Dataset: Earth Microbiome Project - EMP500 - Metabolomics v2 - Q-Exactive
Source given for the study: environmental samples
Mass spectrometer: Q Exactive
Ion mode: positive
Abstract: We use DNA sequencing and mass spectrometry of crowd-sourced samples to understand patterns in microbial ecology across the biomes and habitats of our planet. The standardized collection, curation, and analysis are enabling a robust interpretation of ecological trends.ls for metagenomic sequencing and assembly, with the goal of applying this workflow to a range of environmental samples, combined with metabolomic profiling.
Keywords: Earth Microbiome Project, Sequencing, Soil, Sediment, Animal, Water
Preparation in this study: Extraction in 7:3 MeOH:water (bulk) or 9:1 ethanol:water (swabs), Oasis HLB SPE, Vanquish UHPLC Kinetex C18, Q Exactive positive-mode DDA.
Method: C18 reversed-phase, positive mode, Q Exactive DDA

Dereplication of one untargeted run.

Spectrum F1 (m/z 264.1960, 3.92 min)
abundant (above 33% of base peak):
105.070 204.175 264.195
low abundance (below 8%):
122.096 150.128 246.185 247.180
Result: Composition C16H26NO2+; not identified further. Likely class: Fatty Acyls. Confidence 1.00.
Peak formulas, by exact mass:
- 105.070 C8H9+
- 204.175 C14H22N+
- 246.185 C16H24NO+
- 264.195 precursor

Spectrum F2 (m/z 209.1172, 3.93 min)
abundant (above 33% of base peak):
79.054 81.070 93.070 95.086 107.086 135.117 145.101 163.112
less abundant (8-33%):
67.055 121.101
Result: Composition C12H17O3+; not identified further. Confidence 1.00.
Peak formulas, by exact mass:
- 67.055 C5H7+
- 79.054 C6H7+
- 81.070 C6H9+
- 93.070 C7H9+
- 95.086 C7H11+
- 107.086 C8H11+
- 135.117 C10H15+
- 145.101 C11H13+
- 163.112 C11H15O+

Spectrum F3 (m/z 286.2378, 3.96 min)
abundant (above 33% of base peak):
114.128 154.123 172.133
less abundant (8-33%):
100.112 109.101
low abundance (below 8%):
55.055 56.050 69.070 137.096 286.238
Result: Likely formula C16H31NO3 ([M+H]+, ion C16H32NO3+). Confidence 0.72.
Peak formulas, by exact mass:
- 56.050 C3H6N+
- 100.112 C6H14N+
- 109.101 C8H13+
- 114.128 C7H16N+
- 154.123 C9H16NO+
- 172.133 C9H18NO2+
- 286.238 precursor

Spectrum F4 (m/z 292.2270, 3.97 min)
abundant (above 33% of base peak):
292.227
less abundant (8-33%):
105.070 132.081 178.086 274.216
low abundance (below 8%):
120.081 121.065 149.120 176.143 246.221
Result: Likely formula C18H29NO2 ([M+H]+, ion C18H30NO2+). Confidence 0.94.
Peak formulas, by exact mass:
- 105.070 C8H9+
- 120.081 C8H10N+
- 132.081 C9H10N+
- 178.086 C10H12NO2+
- 246.221 C17H28N+
- 274.216 C18H28NO+
- 292.227 precursor

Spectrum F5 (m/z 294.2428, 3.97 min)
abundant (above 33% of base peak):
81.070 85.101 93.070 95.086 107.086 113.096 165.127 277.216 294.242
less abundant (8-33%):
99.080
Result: Composition C18H32NO2+; not identified further. Confidence 1.00.
Peak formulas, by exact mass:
- 81.070 C6H9+
- 85.101 C6H13+
- 93.070 C7H9+
- 95.086 C7H11+
- 99.080 C6H11O+
- 107.086 C8H11+
- 113.096 C7H13O+
- 165.127 C11H17O+
- 277.216 C18H29O2+
- 294.242 precursor

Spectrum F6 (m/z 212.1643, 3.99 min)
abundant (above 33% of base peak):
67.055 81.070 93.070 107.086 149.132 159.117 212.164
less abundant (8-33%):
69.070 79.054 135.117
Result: Level 3: related to the [M+H-H2O]+ ion of Dodecanedioic acid, O=C(O)CCCCCCCCCCC(=O)O, with +HN -O (-0.9840 Da). Ion formula C12H22NO2+. Most simply O replaced by NH (such as acid to amide), position undetermined. Treat the relationship as a lead only.
Peak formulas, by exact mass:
- 67.055 C5H7+
- 69.070 C5H9+
- 79.054 C6H7+
- 81.070 C6H9+
- 93.070 C7H9+
- 107.086 C8H11+
- 135.117 C10H15+
- 149.132 C11H17+
- 159.117 C12H15+
- 212.164 precursor

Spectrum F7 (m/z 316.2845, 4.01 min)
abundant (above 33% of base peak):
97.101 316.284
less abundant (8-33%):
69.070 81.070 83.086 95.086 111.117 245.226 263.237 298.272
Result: Composition C18H38NO3+; not identified further. Confidence 1.00.
Peak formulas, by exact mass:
- 69.070 C5H9+
- 81.070 C6H9+
- 83.086 C6H11+
- 95.086 C7H11+
- 97.101 C7H13+
- 111.117 C8H15+
- 245.226 C18H29+
- 263.237 C18H31O+
- 316.284 precursor

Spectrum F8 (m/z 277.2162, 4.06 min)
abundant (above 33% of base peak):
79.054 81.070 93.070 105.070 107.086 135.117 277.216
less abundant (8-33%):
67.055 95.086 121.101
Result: Composition C18H29O2+; not identified further. Confidence 1.00.
Peak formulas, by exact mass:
- 67.055 C5H7+
- 79.054 C6H7+
- 81.070 C6H9+
- 93.070 C7H9+
- 95.086 C7H11+
- 105.070 C8H9+
- 107.086 C8H11+
- 135.117 C10H15+
- 277.216 precursor

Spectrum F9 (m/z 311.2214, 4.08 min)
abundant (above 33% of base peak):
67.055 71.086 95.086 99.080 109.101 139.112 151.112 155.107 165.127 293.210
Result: Composition C18H31O4+; not identified further. Confidence 1.00.
Peak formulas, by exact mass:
- 67.055 C5H7+
- 71.086 C5H11+
- 95.086 C7H11+
- 99.080 C6H11O+
- 109.101 C8H13+
- 139.112 C9H15O+
- 151.112 C10H15O+
- 155.107 C9H15O2+
- 165.127 C11H17O+

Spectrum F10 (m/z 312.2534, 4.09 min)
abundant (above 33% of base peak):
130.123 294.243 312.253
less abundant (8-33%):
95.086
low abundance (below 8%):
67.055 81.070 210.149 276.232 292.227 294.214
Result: Composition C18H34NO3+; not identified further. Confidence 0.98.
Peak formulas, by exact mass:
- 67.055 C5H7+
- 81.070 C6H9+
- 95.086 C7H11+
- 130.123 C7H16NO+
- 210.149 C12H20NO2+
- 276.232 C18H30NO+
- 294.243 C18H32NO2+
- 312.253 precursor

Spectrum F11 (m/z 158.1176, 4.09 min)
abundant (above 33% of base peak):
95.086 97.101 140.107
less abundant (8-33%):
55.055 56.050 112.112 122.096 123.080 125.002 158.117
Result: Likely formula C8H15NO2 ([M+H]+, ion C8H16NO2+). Confidence 0.85.
Peak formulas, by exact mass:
- 55.055 C4H7+
- 56.050 C3H6N+
- 95.086 C7H11+
- 97.101 C7H13+
- 112.112 C7H14N+
- 122.096 C8H12N+
- 123.080 C8H11O+
- 140.107 C8H14NO+
- 158.117 precursor

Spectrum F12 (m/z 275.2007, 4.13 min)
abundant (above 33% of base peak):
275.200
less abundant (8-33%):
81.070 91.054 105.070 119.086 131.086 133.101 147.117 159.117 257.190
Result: Composition C18H27O2+; not identified further. Likely class: Fatty Acyls. Confidence 1.00.
Peak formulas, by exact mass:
- 81.070 C6H9+
- 91.054 C7H7+
- 105.070 C8H9+
- 119.086 C9H11+
- 131.086 C10H11+
- 133.101 C10H13+
- 147.117 C11H15+
- 159.117 C12H15+
- 257.190 C18H25O+
- 275.200 precursor

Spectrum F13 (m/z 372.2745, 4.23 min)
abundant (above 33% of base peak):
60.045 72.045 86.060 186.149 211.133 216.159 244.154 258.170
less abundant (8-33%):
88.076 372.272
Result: Likely formula C20H37NO5 ([M+H]+, ion C20H38NO5+). Confidence 0.82.
Peak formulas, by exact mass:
- 60.045 C2H6NO+
- 72.045 C3H6NO+
- 86.060 C4H8NO+
- 88.076 C4H10NO+
- 186.149 C10H20NO2+
- 211.133 C12H19O3+
- 216.159 C11H22NO3+
- 244.154 C12H22NO4+
- 258.170 C13H24NO4+
- 372.272 precursor

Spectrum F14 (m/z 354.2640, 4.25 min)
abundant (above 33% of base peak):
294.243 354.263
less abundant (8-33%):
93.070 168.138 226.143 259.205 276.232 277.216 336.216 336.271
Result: Composition C20H36NO4+; not identified further. Confidence 1.00.
Peak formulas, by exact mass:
- 93.070 C7H9+
- 168.138 C10H18NO+
- 226.143 C12H20NO3+
- 259.205 C18H27O+
- 276.232 C18H30NO+
- 277.216 C18H29O2+
- 294.243 C18H32NO2+
- 354.263 precursor

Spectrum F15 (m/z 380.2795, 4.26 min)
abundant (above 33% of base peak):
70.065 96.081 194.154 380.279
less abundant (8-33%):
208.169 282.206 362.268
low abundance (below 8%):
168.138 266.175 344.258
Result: Best ion formula, uncertain: C22H38NO4+. Confidence 0.87.
Peak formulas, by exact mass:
- 70.065 C4H8N+
- 96.081 C6H10N+
- 168.138 C10H18NO+
- 194.154 C12H20NO+
- 208.169 C13H22NO+
- 266.175 C15H24NO3+
- 282.206 C16H28NO3+
- 344.258 C22H34NO2+
- 380.279 precursor

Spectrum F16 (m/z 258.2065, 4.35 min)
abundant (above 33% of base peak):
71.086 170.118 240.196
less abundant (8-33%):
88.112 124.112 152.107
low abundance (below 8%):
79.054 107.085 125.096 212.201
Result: Likely formula C14H27NO3 ([M+H]+, ion C14H28NO3+). Likely class: Fatty Acyls. Confidence 0.96.
Possible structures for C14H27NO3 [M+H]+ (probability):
- 9-oxo-9-(pentylamino)nonanoic acid, CCCCCNC(=O)CCCCCCCC(=O)O 0.26
- CCC(C)CNC(=O)CCCCCCCC(=O)O (in silico) 0.07
- other 0.67
Peak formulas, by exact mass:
- 71.086 C5H11+
- 88.112 C5H14N+
- 107.085 C8H11+
- 124.112 C8H14N+
- 170.118 C9H16NO2+
- 212.201 C13H26NO+
- 240.196 C14H26NO2+

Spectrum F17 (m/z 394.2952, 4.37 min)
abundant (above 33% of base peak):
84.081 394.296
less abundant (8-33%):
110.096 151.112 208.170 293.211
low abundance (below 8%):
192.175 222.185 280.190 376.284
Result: Best ion formula, uncertain: C23H40NO4+. Confidence 0.70.
Peak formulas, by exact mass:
- 84.081 C5H10N+
- 110.096 C7H12N+
- 151.112 C10H15O+
- 192.175 C13H22N+
- 208.170 C13H22NO+
- 222.185 C14H24NO+
- 280.190 C16H26NO3+
- 293.211 C18H29O3+
- 376.284 C23H38NO3+
- 394.296 precursor

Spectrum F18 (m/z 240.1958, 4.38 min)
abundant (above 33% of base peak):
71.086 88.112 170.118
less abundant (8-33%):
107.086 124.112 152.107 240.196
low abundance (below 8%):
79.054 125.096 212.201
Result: Composition C14H26NO2+; not identified further. Likely class: Fatty Acyls. Confidence 1.00.
Peak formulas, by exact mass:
- 71.086 C5H11+
- 79.054 C6H7+
- 88.112 C5H14N+
- 107.086 C8H11+
- 124.112 C8H14N+
- 125.096 C8H13O+
- 152.107 C9H14NO+
- 170.118 C9H16NO2+
- 212.201 C13H26NO+
- 240.196 precursor

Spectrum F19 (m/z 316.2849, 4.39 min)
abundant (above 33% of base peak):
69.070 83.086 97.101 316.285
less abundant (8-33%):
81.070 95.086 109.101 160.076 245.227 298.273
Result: Composition C18H38NO3+; not identified further. Confidence 1.00.
Peak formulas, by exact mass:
- 69.070 C5H9+
- 81.070 C6H9+
- 83.086 C6H11+
- 95.086 C7H11+
- 97.101 C7H13+
- 109.101 C8H13+
- 245.227 C18H29+
- 298.273 C18H36NO2+
- 316.285 precursor

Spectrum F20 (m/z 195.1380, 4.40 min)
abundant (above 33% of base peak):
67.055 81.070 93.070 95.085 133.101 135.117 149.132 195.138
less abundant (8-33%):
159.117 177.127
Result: Composition C12H19O2+; not identified further. Confidence 1.00.
Peak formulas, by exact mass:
- 67.055 C5H7+
- 81.070 C6H9+
- 93.070 C7H9+
- 95.085 C7H11+
- 133.101 C10H13+
- 135.117 C10H15+
- 149.132 C11H17+
- 159.117 C12H15+
- 177.127 C12H17O+
- 195.138 precursor

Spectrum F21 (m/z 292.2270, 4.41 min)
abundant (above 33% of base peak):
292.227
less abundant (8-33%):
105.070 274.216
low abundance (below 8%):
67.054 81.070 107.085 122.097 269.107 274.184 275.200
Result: Likely formula C18H29NO2 ([M+H]+, ion C18H30NO2+). Confidence 0.82.
Peak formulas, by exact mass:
- 67.054 C5H7+
- 81.070 C6H9+
- 105.070 C8H9+
- 107.085 C8H11+
- 122.097 C8H12N+
- 274.216 C18H28NO+
- 275.200 C18H27O2+
- 292.227 precursor

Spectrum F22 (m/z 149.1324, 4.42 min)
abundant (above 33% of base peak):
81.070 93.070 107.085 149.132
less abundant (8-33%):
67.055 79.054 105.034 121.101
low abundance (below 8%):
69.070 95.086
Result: Composition C11H17+; not identified further. Confidence 1.00.
Peak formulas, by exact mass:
- 67.055 C5H7+
- 69.070 C5H9+
- 79.054 C6H7+
- 81.070 C6H9+
- 93.070 C7H9+
- 95.086 C7H11+
- 107.085 C8H11+
- 149.132 precursor

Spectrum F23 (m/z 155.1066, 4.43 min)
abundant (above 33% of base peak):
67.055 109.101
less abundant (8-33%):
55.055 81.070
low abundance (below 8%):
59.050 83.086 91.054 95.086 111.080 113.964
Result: Composition C9H15O2+; not identified further. Confidence 1.00.
Peak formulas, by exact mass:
- 55.055 C4H7+
- 59.050 C3H7O+
- 67.055 C5H7+
- 81.070 C6H9+
- 83.086 C6H11+
- 91.054 C7H7+
- 109.101 C8H13+

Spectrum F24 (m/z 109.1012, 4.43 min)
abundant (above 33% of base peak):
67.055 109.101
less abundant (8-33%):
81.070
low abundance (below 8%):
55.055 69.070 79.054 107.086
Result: Composition C8H13+; not identified further. Confidence 1.00.
Peak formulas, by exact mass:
- 55.055 C4H7+
- 67.055 C5H7+
- 79.054 C6H7+
- 81.070 C6H9+
- 109.101 precursor

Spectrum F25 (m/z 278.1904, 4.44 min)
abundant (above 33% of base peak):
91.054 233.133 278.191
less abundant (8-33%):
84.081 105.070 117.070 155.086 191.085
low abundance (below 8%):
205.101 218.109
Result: [M+H]+, C20H23N, CN(C)CCC=C1c2ccccc2CCc2ccccc21, Amitriptyline [level 2].
Peak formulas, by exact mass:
- 84.081 C5H10N+
- 91.054 C7H7+ benzyl/tropylium
- 105.070 C8H9+
- 117.070 C9H9+
- 155.086 C12H11+
- 191.085 C15H11+
- 205.101 C16H13+ (*C=C1c2ccccc2CCc2ccccc21)
- 218.109 C17H14+•
- 233.133 C18H17+
- 278.191 precursor

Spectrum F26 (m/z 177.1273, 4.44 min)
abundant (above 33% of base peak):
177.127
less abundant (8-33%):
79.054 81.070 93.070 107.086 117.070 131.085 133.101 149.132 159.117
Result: Composition C12H17O+; not identified further. Confidence 1.00.
Peak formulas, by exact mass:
- 79.054 C6H7+
- 81.070 C6H9+
- 93.070 C7H9+
- 107.086 C8H11+
- 117.070 C9H9+
- 131.085 C10H11+
- 133.101 C10H13+
- 149.132 C11H17+
- 159.117 C12H15+
- 177.127 precursor

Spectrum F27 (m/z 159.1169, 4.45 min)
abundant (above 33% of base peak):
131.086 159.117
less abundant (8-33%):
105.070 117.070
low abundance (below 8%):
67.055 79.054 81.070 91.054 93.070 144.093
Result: Composition C12H15+; not identified further. Confidence 1.00.
Peak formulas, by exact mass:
- 67.055 C5H7+
- 79.054 C6H7+
- 81.070 C6H9+
- 91.054 C7H7+
- 93.070 C7H9+
- 105.070 C8H9+
- 117.070 C9H9+
- 131.086 C10H11+
- 159.117 precursor

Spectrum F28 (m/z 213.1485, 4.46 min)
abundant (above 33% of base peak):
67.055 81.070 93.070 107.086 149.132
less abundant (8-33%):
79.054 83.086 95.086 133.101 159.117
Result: Composition C12H21O3+; not identified further. Confidence 1.00.
Peak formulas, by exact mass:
- 67.055 C5H7+
- 79.054 C6H7+
- 81.070 C6H9+
- 83.086 C6H11+
- 93.070 C7H9+
- 95.086 C7H11+
- 107.086 C8H11+
- 133.101 C10H13+
- 149.132 C11H17+
- 159.117 C12H15+

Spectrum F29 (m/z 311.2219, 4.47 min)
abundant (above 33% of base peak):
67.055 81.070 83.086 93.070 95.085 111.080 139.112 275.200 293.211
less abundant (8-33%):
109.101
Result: Composition C18H31O4+; not identified further. Confidence 1.00.
Peak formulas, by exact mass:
- 67.055 C5H7+
- 81.070 C6H9+
- 83.086 C6H11+
- 93.070 C7H9+
- 95.085 C7H11+
- 109.101 C8H13+
- 111.080 C7H11O+
- 139.112 C9H15O+
- 275.200 C18H27O2+
- 293.211 C18H29O3+

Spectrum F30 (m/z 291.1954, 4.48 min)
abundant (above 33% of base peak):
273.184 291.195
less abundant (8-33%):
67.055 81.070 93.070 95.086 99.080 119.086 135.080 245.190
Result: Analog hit: FA 18:2;O3 | [M+H-2H2O]+ | delta -2.0157 | -H2. Ion formula C18H27O3+. The scaffold is a hypothesis.
Peak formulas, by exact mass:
- 67.055 C5H7+
- 81.070 C6H9+
- 93.070 C7H9+
- 95.086 C7H11+
- 119.086 C9H11+
- 135.080 C9H11O+
- 245.190 C17H25O+
- 273.184 C18H25O2+
- 291.195 precursor

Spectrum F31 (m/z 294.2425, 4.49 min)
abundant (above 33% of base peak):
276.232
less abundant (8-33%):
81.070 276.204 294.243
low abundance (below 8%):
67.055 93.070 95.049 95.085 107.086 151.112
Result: Composition C18H32NO2+; not identified further. Confidence 1.00.
Peak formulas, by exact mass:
- 67.055 C5H7+
- 81.070 C6H9+
- 93.070 C7H9+
- 95.049 C6H7O+
- 95.085 C7H11+
- 107.086 C8H11+
- 151.112 C10H15O+
- 276.232 C18H30NO+
- 294.243 precursor

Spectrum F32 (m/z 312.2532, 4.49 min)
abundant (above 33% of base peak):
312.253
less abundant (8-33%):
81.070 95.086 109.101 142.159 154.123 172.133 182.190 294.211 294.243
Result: Composition C18H34NO3+; not identified further. Confidence 0.98.
Peak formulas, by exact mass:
- 81.070 C6H9+
- 95.086 C7H11+
- 109.101 C8H13+
- 142.159 C9H20N+
- 154.123 C9H16NO+
- 172.133 C9H18NO2+
- 182.190 C12H24N+
- 294.243 C18H32NO2+
- 312.253 precursor

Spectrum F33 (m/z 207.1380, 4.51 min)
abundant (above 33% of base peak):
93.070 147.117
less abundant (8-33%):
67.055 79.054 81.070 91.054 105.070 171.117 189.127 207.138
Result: Composition C13H19O2+; not identified further. Confidence 1.00.
Peak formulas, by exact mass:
- 67.055 C5H7+
- 79.054 C6H7+
- 81.070 C6H9+
- 91.054 C7H7+
- 93.070 C7H9+
- 105.070 C8H9+
- 147.117 C11H15+
- 171.117 C13H15+
- 189.127 C13H17O+
- 207.138 precursor

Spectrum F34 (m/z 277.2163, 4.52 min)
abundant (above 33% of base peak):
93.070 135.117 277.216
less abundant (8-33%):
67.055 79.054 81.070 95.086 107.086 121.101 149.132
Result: Composition C18H29O2+; not identified further. Confidence 1.00.
Peak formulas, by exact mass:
- 67.055 C5H7+
- 79.054 C6H7+
- 81.070 C6H9+
- 93.070 C7H9+
- 95.086 C7H11+
- 107.086 C8H11+
- 135.117 C10H15+
- 149.132 C11H17+
- 277.216 precursor

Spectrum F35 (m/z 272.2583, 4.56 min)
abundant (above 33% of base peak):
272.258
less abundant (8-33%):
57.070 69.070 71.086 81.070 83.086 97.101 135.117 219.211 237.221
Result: Composition C16H34NO2+; not identified further. Likely class: Fatty Acyls. Confidence 1.00.
Peak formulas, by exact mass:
- 57.070 C4H9+
- 69.070 C5H9+
- 71.086 C5H11+
- 81.070 C6H9+
- 83.086 C6H11+
- 97.101 C7H13+
- 135.117 C10H15+
- 219.211 C16H27+
- 237.221 C16H29O+
- 272.258 precursor

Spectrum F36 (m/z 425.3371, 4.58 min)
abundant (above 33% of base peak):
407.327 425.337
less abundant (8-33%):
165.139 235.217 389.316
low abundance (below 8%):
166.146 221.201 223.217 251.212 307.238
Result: Likely formula C24H44N2O4 ([M+H]+, ion C24H45N2O4+). Confidence 0.73.
Peak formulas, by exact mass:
- 165.139 C10H17N2+
- 221.201 C14H25N2+
- 235.217 C15H27N2+
- 251.212 C15H27N2O+
- 307.238 C18H31N2O2+
- 389.316 C24H41N2O2+
- 407.327 C24H43N2O3+
- 425.337 precursor

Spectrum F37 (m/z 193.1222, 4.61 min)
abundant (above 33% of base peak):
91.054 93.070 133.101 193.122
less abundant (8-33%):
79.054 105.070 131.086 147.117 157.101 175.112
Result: Composition C12H17O2+; not identified further. Confidence 1.00.
Peak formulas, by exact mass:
- 79.054 C6H7+
- 91.054 C7H7+
- 93.070 C7H9+
- 105.070 C8H9+
- 131.086 C10H11+
- 133.101 C10H13+
- 147.117 C11H15+
- 157.101 C12H13+
- 175.112 C12H15O+
- 193.122 precursor

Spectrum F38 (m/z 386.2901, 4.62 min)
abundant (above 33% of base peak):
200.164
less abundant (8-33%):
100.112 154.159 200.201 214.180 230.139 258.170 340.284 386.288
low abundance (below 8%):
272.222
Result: Composition C21H40NO5+; not identified further. Confidence 0.95.
Peak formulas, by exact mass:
- 100.112 C6H14N+
- 154.159 C10H20N+
- 200.164 C11H22NO2+
- 200.201 C12H26NO+
- 214.180 C12H24NO2+
- 230.139 C11H20NO4+
- 258.170 C13H24NO4+
- 272.222 C15H30NO3+
- 340.284 C20H38NO3+
- 386.288 precursor
